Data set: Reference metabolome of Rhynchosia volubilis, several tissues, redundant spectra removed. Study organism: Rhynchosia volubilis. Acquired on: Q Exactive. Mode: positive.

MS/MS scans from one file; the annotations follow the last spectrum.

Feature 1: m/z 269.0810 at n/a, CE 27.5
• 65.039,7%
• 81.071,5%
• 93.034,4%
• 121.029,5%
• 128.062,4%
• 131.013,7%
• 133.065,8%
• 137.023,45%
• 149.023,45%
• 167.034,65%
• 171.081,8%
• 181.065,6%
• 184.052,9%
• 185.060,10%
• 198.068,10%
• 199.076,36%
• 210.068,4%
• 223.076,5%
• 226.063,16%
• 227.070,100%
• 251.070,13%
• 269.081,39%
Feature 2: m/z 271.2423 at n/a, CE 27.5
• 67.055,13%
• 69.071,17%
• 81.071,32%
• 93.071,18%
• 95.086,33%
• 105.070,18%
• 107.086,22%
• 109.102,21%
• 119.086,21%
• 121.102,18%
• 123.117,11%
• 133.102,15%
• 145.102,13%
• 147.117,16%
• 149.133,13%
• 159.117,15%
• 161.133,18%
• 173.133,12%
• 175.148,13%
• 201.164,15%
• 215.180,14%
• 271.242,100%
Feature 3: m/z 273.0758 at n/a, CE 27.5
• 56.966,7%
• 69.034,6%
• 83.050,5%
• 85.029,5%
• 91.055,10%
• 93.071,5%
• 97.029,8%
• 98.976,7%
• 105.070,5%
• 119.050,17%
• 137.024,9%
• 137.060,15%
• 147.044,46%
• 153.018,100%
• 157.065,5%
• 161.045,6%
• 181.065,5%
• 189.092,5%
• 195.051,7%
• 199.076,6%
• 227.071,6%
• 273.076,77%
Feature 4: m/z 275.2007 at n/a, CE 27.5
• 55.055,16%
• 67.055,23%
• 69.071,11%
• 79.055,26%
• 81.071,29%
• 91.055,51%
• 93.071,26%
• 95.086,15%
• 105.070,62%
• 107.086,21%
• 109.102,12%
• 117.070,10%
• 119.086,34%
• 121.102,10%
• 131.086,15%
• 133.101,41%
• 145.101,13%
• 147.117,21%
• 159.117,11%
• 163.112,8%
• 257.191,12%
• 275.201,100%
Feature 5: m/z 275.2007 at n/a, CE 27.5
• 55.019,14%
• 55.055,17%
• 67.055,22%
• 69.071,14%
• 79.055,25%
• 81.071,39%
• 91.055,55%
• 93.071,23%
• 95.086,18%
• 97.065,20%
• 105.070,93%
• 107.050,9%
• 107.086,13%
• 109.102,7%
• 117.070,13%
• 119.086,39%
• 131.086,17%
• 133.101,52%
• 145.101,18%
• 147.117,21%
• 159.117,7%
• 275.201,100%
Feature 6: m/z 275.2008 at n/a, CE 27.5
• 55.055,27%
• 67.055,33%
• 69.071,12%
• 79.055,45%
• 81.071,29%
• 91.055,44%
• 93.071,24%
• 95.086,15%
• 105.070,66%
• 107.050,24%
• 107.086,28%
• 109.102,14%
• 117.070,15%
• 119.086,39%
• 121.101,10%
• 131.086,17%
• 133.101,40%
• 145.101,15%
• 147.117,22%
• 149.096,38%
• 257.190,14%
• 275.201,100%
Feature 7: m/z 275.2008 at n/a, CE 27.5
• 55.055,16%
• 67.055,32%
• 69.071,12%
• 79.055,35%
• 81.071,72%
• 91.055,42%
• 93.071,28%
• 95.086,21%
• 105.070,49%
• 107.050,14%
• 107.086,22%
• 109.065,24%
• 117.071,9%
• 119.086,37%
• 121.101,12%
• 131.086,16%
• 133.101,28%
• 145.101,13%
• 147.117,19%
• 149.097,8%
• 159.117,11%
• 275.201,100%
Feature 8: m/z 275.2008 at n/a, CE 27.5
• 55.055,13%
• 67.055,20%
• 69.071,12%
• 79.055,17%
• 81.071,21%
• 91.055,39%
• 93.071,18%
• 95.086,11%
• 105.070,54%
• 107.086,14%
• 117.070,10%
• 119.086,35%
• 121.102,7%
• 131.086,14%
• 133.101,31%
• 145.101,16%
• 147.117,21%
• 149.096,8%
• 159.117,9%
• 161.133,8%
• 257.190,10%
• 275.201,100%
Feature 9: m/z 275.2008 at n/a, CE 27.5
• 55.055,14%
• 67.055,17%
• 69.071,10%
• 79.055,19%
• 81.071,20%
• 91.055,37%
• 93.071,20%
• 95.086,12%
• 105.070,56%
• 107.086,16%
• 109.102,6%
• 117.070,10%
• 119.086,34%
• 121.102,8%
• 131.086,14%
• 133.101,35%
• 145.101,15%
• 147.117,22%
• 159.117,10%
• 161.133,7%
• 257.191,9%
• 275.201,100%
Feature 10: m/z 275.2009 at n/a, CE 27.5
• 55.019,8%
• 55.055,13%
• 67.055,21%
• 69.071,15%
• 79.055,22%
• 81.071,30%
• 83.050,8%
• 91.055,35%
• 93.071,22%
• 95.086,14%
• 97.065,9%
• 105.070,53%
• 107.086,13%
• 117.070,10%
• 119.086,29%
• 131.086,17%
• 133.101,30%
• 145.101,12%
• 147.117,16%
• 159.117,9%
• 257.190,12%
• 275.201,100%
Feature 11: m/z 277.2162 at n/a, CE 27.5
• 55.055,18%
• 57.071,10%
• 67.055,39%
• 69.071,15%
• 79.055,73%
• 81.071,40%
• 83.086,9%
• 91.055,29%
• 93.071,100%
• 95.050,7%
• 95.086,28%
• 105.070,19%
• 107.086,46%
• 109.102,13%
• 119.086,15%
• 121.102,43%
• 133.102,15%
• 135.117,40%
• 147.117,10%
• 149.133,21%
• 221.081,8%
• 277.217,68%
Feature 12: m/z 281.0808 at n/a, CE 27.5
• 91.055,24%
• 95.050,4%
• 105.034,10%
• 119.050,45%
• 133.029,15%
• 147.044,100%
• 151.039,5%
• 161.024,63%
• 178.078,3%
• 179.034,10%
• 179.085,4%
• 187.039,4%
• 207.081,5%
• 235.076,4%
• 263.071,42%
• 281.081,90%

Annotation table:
1 (269.0810): Ion formula C16H13O4+; adduct and structure open.
Peaks:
  269.081 C16H13O4+ precursor
  251.070 C16H11O3+ (H2O lost)
  227.070 C14H11O3+ (C2H2O lost)
  226.063 C14H10O3+•
  223.076 C15H11O2+ (CH2O2 lost)
  199.076 C13H11O2+ (C3H2O2 lost)
  198.068 C13H10O2+•
  185.060 C12H9O2+ (C4H4O2 lost)
  181.065 C13H9O+ (C3H4O3 lost)
  171.081 C12H11O+ (C4H2O3 lost)
  167.034 C8H7O4+
  149.023 C8H5O3+
  137.023 C7H5O3+
  133.065 C9H9O+
  121.029 C7H5O2+
  93.034 C6H5O+
  65.039 C5H5+
2 (271.2423): Ion formula C20H31+; adduct and structure open.
Peaks:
  271.242 C20H31+ precursor
  215.180 C16H23+ (C4H8 lost)
  201.164 C15H21+ (C5H10 lost)
  175.148 C13H19+ (C7H12 lost)
  173.133 C13H17+ (C7H14 lost)
  161.133 C12H17+
  159.117 C12H15+
  149.133 C11H17+
  147.117 C11H15+
  145.102 C11H13+
  133.102 C10H13+
  123.117 C9H15+
  121.102 C9H13+
  119.086 C9H11+
  109.102 C8H13+
  107.086 C8H11+
  105.070 C8H9+
  95.086 C7H11+
  93.071 C7H9+
  81.071 C6H9+
  69.071 C5H9+
  67.055 C5H7+
3 (273.0758): C15H13O5+; most likely C15H12O5 as [M+H]+. No structure assigned.
Ranked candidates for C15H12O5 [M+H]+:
  naringenin, O=C1CC(c2ccc(O)cc2)Oc2cc(O)cc(O)c21 (0.30)
  Naringenin chalcone, O=C(C=Cc1ccc(O)cc1)c1c(O)cc(O)cc1O (0.10)
  6,7,4'-trihydroxyflavanone, O=C1CC(c2ccc(O)cc2)Oc2cc(O)c(O)cc21 (0.07)
  something else (0.53)
Peaks:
  273.076 C15H13O5+ precursor
  227.071 C14H11O3+ (CH2O2 lost)
  199.076 C13H11O2+ (C2H2O3 lost)
  189.092 C12H13O2+ (C3O3 lost)
  181.065 C13H9O+ (C2H4O4 lost)
  157.065 C11H9O+
  153.018 C7H5O4+
  147.044 C9H7O2+
  137.060 C8H9O2+
  137.024 C7H5O3+
  119.050 C8H7O+
  105.070 C8H9+
  97.029 C5H5O2+
  93.071 C7H9+
  91.055 C7H7+
  85.029 C4H5O2+
  83.050 C5H7O+
  69.034 C4H5O+
4 (275.2007): Ion formula C18H27O2+; adduct and structure open. Likely class: Fatty Acyls.
Peaks:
  275.201 C18H27O2+ precursor
  257.191 C18H25O+ (H2O lost)
  163.112 C11H15O+
  159.117 C12H15+
  147.117 C11H15+
  145.101 C11H13+
  133.101 C10H13+
  131.086 C10H11+
  121.102 C9H13+
  119.086 C9H11+
  117.070 C9H9+
  109.102 C8H13+
  107.086 C8H11+
  105.070 C8H9+
  95.086 C7H11+
  93.071 C7H9+
  91.055 C7H7+
  81.071 C6H9+
  79.055 C6H7+
  69.071 C5H9+
  67.055 C5H7+
  55.055 C4H7+
5 (275.2007): Ion formula C18H27O2+; adduct and structure open. Likely class: Fatty Acyls.
Peaks:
  275.201 C18H27O2+ precursor
  159.117 C12H15+
  147.117 C11H15+
  145.101 C11H13+
  133.101 C10H13+
  131.086 C10H11+
  119.086 C9H11+
  117.070 C9H9+
  109.102 C8H13+
  107.086 C8H11+
  107.050 C7H7O+
  105.070 C8H9+
  97.065 C6H9O+
  95.086 C7H11+
  93.071 C7H9+
  91.055 C7H7+
  81.071 C6H9+
  79.055 C6H7+
  69.071 C5H9+
  67.055 C5H7+
  55.055 C4H7+
  55.019 C3H3O+
6 (275.2008): Ion formula C18H27O2+; adduct and structure open. Likely class: Fatty Acyls.
Peaks:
  275.201 C18H27O2+ precursor
  257.190 C18H25O+ (H2O lost)
  149.096 C10H13O+
  147.117 C11H15+
  145.101 C11H13+
  133.101 C10H13+
  131.086 C10H11+
  121.101 C9H13+
  119.086 C9H11+
  117.070 C9H9+
  109.102 C8H13+
  107.086 C8H11+
  107.050 C7H7O+
  105.070 C8H9+
  95.086 C7H11+
  93.071 C7H9+
  91.055 C7H7+
  81.071 C6H9+
  79.055 C6H7+
  69.071 C5H9+
  67.055 C5H7+
  55.055 C4H7+
7 (275.2008): Ion formula C18H27O2+; adduct and structure open. Likely class: Fatty Acyls.
Peaks:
  275.201 C18H27O2+ precursor
  159.117 C12H15+
  149.097 C10H13O+
  147.117 C11H15+
  145.101 C11H13+
  133.101 C10H13+
  131.086 C10H11+
  121.101 C9H13+
  119.086 C9H11+
  117.071 C9H9+
  109.065 C7H9O+
  107.086 C8H11+
  107.050 C7H7O+
  105.070 C8H9+
  95.086 C7H11+
  93.071 C7H9+
  91.055 C7H7+
  81.071 C6H9+
  79.055 C6H7+
  69.071 C5H9+
  67.055 C5H7+
  55.055 C4H7+
8 (275.2008): Ion formula C18H27O2+; adduct and structure open. Likely class: Fatty Acyls.
Peaks:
  275.201 C18H27O2+ precursor
  257.190 C18H25O+ (H2O lost)
  161.133 C12H17+
  159.117 C12H15+
  149.096 C10H13O+
  147.117 C11H15+
  145.101 C11H13+
  133.101 C10H13+
  131.086 C10H11+
  121.102 C9H13+
  119.086 C9H11+
  117.070 C9H9+
  107.086 C8H11+
  105.070 C8H9+
  95.086 C7H11+
  93.071 C7H9+
  91.055 C7H7+
  81.071 C6H9+
  79.055 C6H7+
  69.071 C5H9+
  67.055 C5H7+
  55.055 C4H7+
9 (275.2008): Ion formula C18H27O2+; adduct and structure open. Likely class: Fatty Acyls.
Peaks:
  275.201 C18H27O2+ precursor
  257.191 C18H25O+ (H2O lost)
  161.133 C12H17+
  159.117 C12H15+
  147.117 C11H15+
  145.101 C11H13+
  133.101 C10H13+
  131.086 C10H11+
  121.102 C9H13+
  119.086 C9H11+
  117.070 C9H9+
  109.102 C8H13+
  107.086 C8H11+
  105.070 C8H9+
  95.086 C7H11+
  93.071 C7H9+
  91.055 C7H7+
  81.071 C6H9+
  79.055 C6H7+
  69.071 C5H9+
  67.055 C5H7+
  55.055 C4H7+
10 (275.2009): Ion formula C18H27O2+; adduct and structure open. Likely class: Fatty Acyls.
Peaks:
  275.201 C18H27O2+ precursor
  257.190 C18H25O+ (H2O lost)
  159.117 C12H15+
  147.117 C11H15+
  145.101 C11H13+
  133.101 C10H13+
  131.086 C10H11+
  119.086 C9H11+
  117.070 C9H9+
  107.086 C8H11+
  105.070 C8H9+
  97.065 C6H9O+
  95.086 C7H11+
  93.071 C7H9+
  91.055 C7H7+
  83.050 C5H7O+
  81.071 C6H9+
  79.055 C6H7+
  69.071 C5H9+
  67.055 C5H7+
  55.055 C4H7+
  55.019 C3H3O+
11 (277.2162): Ion formula C18H29O2+; adduct and structure open.
Peaks:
  277.217 C18H29O2+ precursor
  149.133 C11H17+
  147.117 C11H15+
  135.117 C10H15+
  133.102 C10H13+
  121.102 C9H13+
  119.086 C9H11+
  109.102 C8H13+
  107.086 C8H11+
  105.070 C8H9+
  95.086 C7H11+
  95.050 C6H7O+
  93.071 C7H9+
  91.055 C7H7+
  83.086 C6H11+
  81.071 C6H9+
  79.055 C6H7+
  69.071 C5H9+
  67.055 C5H7+
  57.071 C4H9+
  55.055 C4H7+
12 (281.0808): Ion formula C17H13O4+; adduct and structure open. Likely class: Linear 1,3-diarylpropanoids.
Peaks:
  281.081 C17H13O4+ precursor
  263.071 C17H11O3+ (H2O lost)
  207.081 C15H11O+ (C2H2O3 lost)
  187.039 C11H7O3+ (C6H6O lost)
  179.034 C9H7O4+
  161.024 C9H5O3+
  151.039 C8H7O3+
  147.044 C9H7O2+
  133.029 C8H5O2+
  119.050 C8H7O+
  105.034 C7H5O+
  95.050 C6H7O+
  91.055 C7H7+
